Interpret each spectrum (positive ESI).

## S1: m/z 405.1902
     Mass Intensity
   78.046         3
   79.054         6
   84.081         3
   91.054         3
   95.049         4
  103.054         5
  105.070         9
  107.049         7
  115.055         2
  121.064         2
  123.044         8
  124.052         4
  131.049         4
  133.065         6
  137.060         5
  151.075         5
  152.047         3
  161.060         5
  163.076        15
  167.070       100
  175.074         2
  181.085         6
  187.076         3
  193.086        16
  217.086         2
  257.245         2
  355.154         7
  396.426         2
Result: Composition C22H29O7+; not identified further. Estimated probability 1.00. Retention 270 s.
Peaks: 79.054 = C6H7+; 103.054 = C8H7+; 105.070 = C8H9+; 107.049 = C7H7O+; 123.044 = C7H7O2+; 131.049 = C9H7O+; 133.065 = C9H9O+; 137.060 = C8H9O2+; 151.075 = C9H11O2+; 161.060 = C10H9O2+; 163.076 = C10H11O2+; 167.070 = C9H11O3+; 181.085 = C10H13O3+; 193.086 = C11H13O3+; 355.154 = C21H23O5+

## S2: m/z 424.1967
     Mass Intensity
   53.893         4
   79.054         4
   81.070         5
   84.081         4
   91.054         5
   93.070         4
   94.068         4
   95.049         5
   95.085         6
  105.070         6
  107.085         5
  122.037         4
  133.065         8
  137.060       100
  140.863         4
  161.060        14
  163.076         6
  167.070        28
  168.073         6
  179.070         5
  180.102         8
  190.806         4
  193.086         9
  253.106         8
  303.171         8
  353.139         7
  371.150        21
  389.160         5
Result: C21H30NO8+; most likely C21H26O8 as [M+NH4]+. No structure assigned. Estimated probability 0.93. Retention 271 s.
Peaks: 79.054 = C6H7+; 81.070 = C6H9+; 91.054 = C7H7+; 93.070 = C7H9+; 95.049 = C6H7O+; 95.085 = C7H11+; 105.070 = C8H9+; 107.085 = C8H11+; 133.065 = C9H9O+; 137.060 = C8H9O2+; 161.060 = C10H9O2+; 163.076 = C10H11O2+; 167.070 = C9H11O3+; 179.070 = C10H11O3+; 180.102 = C10H14NO2+; 193.086 = C11H13O3+; 353.139 = C21H21O5+; 371.150 = C21H23O6+; 389.160 = C21H25O7+

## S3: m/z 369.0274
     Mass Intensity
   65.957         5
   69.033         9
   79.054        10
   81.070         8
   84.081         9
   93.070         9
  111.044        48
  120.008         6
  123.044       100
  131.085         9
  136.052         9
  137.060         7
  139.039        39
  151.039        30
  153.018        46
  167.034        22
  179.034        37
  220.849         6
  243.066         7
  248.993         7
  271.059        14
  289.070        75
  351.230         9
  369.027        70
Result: Tentative composition C15H13O9S+. Estimated probability 0.65. Retention 271 s.
Peaks: 69.033 = C4H5O+; 79.054 = C6H7+; 93.070 = C7H9+; 111.044 = C6H7O2+; 123.044 = C7H7O2+; 137.060 = C8H9O2+; 139.039 = C7H7O3+; 151.039 = C8H7O3+; 153.018 = C7H5O4+; 167.034 = C8H7O4+; 179.034 = C9H7O4+; 243.066 = C14H11O4+; 271.059 = C15H11O5+; 289.070 = C15H13O6+; 369.027 = C15H13O9S+ (precursor)

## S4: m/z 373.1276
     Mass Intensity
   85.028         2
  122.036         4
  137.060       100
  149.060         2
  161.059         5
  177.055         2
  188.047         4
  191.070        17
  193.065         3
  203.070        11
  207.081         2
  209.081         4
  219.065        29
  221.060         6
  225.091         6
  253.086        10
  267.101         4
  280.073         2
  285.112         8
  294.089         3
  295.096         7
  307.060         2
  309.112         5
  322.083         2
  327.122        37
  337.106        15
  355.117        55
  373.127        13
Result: Composition C20H21O7+; not identified further. Estimated probability 1.00. Retention 277 s.
Peaks: 137.060 = C8H9O2+; 161.059 = C10H9O2+; 191.070 = C11H11O3+; 203.070 = C12H11O3+; 219.065 = C12H11O4+; 221.060 = C15H9O2+; 225.091 = C15H13O2+; 253.086 = C16H13O3+; 267.101 = C17H15O3+; 285.112 = C17H17O4+; 295.096 = C18H15O4+; 309.112 = C19H17O4+; 327.122 = C19H19O5+; 337.106 = C20H17O5+; 355.117 = C20H19O6+; 373.127 = C20H21O7+ (precursor)

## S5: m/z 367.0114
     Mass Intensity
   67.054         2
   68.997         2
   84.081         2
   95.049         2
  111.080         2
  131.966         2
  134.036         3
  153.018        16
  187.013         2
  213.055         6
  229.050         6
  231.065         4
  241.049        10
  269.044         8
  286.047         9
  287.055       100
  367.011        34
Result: Composition C15H11O9S+; not identified further. Estimated probability 1.00. Retention 278 s.
Peaks: 153.018 = C7H5O4+; 213.055 = C13H9O3+; 229.050 = C13H9O4+; 231.065 = C13H11O4+; 241.049 = C14H9O4+; 269.044 = C15H9O5+; 287.055 = C15H11O6+; 367.011 = C15H11O9S+ (precursor)

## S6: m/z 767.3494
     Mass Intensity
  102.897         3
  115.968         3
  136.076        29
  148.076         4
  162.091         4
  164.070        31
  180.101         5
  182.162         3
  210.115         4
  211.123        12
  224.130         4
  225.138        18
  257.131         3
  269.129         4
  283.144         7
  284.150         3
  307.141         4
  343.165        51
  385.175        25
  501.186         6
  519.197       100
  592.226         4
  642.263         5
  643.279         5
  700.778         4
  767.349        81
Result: No confident match or formula. Retention 282 s.

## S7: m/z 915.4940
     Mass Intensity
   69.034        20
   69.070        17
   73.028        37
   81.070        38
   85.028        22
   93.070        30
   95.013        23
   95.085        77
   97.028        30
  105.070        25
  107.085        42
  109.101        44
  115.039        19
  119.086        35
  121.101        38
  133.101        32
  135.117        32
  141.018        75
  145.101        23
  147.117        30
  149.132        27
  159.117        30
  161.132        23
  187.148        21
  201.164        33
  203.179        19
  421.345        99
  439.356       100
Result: C46H75O18+; most likely C46H74O18 as [M+H]+. No structure assigned. Estimated probability 0.97. Retention 284 s.
Peaks: 69.034 = C4H5O+; 69.070 = C5H9+; 73.028 = C3H5O2+; 81.070 = C6H9+; 85.028 = C4H5O2+; 93.070 = C7H9+; 95.013 = C5H3O2+; 95.085 = C7H11+; 97.028 = C5H5O2+; 105.070 = C8H9+; 107.085 = C8H11+; 109.101 = C8H13+; 115.039 = C5H7O3+; 119.086 = C9H11+; 121.101 = C9H13+; 133.101 = C10H13+; 135.117 = C10H15+; 141.018 = C6H5O4+; 145.101 = C11H13+; 147.117 = C11H15+; 149.132 = C11H17+; 159.117 = C12H15+; 161.132 = C12H17+; 187.148 = C14H19+; 201.164 = C15H21+; 203.179 = C15H23+; 421.345 = C30H45O+; 439.356 = C30H47O2+

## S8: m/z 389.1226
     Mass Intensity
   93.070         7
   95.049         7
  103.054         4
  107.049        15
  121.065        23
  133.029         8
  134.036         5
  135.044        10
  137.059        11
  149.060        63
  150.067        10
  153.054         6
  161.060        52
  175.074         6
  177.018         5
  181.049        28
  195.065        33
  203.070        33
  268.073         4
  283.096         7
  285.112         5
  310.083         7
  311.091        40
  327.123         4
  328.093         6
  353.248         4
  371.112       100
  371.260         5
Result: Composition C20H21O8+; not identified further. Estimated probability 0.97. Retention 290 s.
Peaks: 93.070 = C7H9+; 95.049 = C6H7O+; 103.054 = C8H7+; 107.049 = C7H7O+; 121.065 = C8H9O+; 133.029 = C8H5O2+; 135.044 = C8H7O2+; 137.059 = C8H9O2+; 149.060 = C9H9O2+; 153.054 = C8H9O3+; 161.060 = C10H9O2+; 175.074 = C11H11O2+; 177.018 = C9H5O4+; 181.049 = C9H9O4+; 195.065 = C10H11O4+; 203.070 = C12H11O3+; 283.096 = C17H15O4+; 285.112 = C17H17O4+; 311.091 = C18H15O5+; 371.112 = C20H19O7+

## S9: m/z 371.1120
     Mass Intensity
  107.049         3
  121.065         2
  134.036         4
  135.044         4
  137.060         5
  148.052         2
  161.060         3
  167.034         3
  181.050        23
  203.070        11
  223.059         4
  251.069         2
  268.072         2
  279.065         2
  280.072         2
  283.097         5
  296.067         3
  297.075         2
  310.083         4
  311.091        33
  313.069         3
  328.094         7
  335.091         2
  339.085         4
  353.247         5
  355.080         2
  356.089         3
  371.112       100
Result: Composition C20H19O7+; not identified further. Estimated probability 0.99. Retention 290 s.
Peaks: 107.049 = C7H7O+; 121.065 = C8H9O+; 134.036 = C8H6O2+•; 135.044 = C8H7O2+; 137.060 = C8H9O2+; 161.060 = C10H9O2+; 167.034 = C8H7O4+; 181.050 = C9H9O4+; 203.070 = C12H11O3+; 223.059 = C11H11O5+; 251.069 = C16H11O3+; 279.065 = C17H11O4+; 283.097 = C17H15O4+; 296.067 = C17H12O5+•; 297.075 = C17H13O5+; 310.083 = C18H14O5+•; 311.091 = C18H15O5+; 328.094 = C18H16O6+•; 335.091 = C20H15O5+; 339.085 = C19H15O6+; 355.080 = C19H15O7+; 371.112 = C20H19O7+ (precursor)

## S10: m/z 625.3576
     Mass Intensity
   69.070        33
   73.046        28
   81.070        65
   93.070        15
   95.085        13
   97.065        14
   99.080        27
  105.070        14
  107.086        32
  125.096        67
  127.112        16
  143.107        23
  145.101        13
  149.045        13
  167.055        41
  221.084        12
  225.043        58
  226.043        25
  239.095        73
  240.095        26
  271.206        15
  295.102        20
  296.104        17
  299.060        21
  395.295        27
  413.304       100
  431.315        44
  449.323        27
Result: Composition C33H53O11+; not identified further. Estimated probability 0.93. Retention 295 s.
Peaks: 69.070 = C5H9+; 81.070 = C6H9+; 93.070 = C7H9+; 95.085 = C7H11+; 97.065 = C6H9O+; 99.080 = C6H11O+; 105.070 = C8H9+; 107.086 = C8H11+; 125.096 = C8H13O+; 127.112 = C8H15O+; 143.107 = C8H15O2+; 145.101 = C11H13+; 149.045 = C5H9O5+; 167.055 = C5H11O6+; 271.206 = C19H27O+; 295.102 = C11H19O9+; 296.104 = C18H16O4+•; 299.060 = C9H15O11+; 395.295 = C27H39O2+; 413.304 = C27H41O3+; 431.315 = C27H43O4+

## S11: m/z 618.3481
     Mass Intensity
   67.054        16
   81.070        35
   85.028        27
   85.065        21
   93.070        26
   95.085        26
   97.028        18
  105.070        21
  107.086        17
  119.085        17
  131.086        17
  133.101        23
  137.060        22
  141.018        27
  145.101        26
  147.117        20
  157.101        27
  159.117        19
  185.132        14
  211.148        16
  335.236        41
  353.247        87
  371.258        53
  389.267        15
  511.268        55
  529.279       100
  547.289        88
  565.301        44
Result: C30H52NO12+; most likely C30H48O12 as [M+NH4]+. No structure assigned. Likely class: Steroids and steroid derivatives. Estimated probability 0.95. Retention 298 s.
Peaks: 67.054 = C5H7+; 81.070 = C6H9+; 85.028 = C4H5O2+; 85.065 = C5H9O+; 93.070 = C7H9+; 95.085 = C7H11+; 97.028 = C5H5O2+; 105.070 = C8H9+; 107.086 = C8H11+; 119.085 = C9H11+; 131.086 = C10H11+; 133.101 = C10H13+; 137.060 = C8H9O2+; 141.018 = C6H5O4+; 145.101 = C11H13+; 147.117 = C11H15+; 157.101 = C12H13+; 159.117 = C12H15+; 185.132 = C14H17+; 211.148 = C16H19+; 335.236 = C24H31O+; 529.279 = C30H41O8+; 547.289 = C30H43O9+; 565.301 = C30H45O10+

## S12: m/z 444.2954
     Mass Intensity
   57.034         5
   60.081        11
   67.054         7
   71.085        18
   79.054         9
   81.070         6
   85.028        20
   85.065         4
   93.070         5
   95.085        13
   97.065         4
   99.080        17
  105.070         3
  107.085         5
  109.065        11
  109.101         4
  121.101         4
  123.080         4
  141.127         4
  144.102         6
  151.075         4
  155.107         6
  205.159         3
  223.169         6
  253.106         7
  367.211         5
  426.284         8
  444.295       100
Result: C23H42NO7+; most likely C23H41NO7 as [M+H]+. No structure assigned. Likely class: Fatty Acyls. Estimated probability 0.81. Retention 300 s.
Peaks: 57.034 = C3H5O+; 60.081 = C3H10N+; 67.054 = C5H7+; 71.085 = C5H11+; 79.054 = C6H7+; 81.070 = C6H9+; 85.028 = C4H5O2+; 85.065 = C5H9O+; 93.070 = C7H9+; 95.085 = C7H11+; 97.065 = C6H9O+; 99.080 = C6H11O+; 105.070 = C8H9+; 107.085 = C8H11+; 109.065 = C7H9O+; 109.101 = C8H13+; 121.101 = C9H13+; 123.080 = C8H11O+; 141.127 = C9H17O+; 144.102 = C7H14NO2+; 151.075 = C9H11O2+; 155.107 = C9H15O2+; 205.159 = C14H21O+; 223.169 = C14H23O2+; 367.211 = C20H31O6+; 426.284 = C23H40NO6+; 444.295 = C23H42NO7+ (precursor)

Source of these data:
Sample origin: Mus musculus
MS platform: Q Exactive
Preparation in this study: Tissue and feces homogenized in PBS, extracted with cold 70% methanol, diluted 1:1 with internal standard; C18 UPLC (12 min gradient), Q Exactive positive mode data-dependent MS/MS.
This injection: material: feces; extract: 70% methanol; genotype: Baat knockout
Data set: BAAT knockout mouse metabolome
Tags: Mouse, bile acid, BAAT
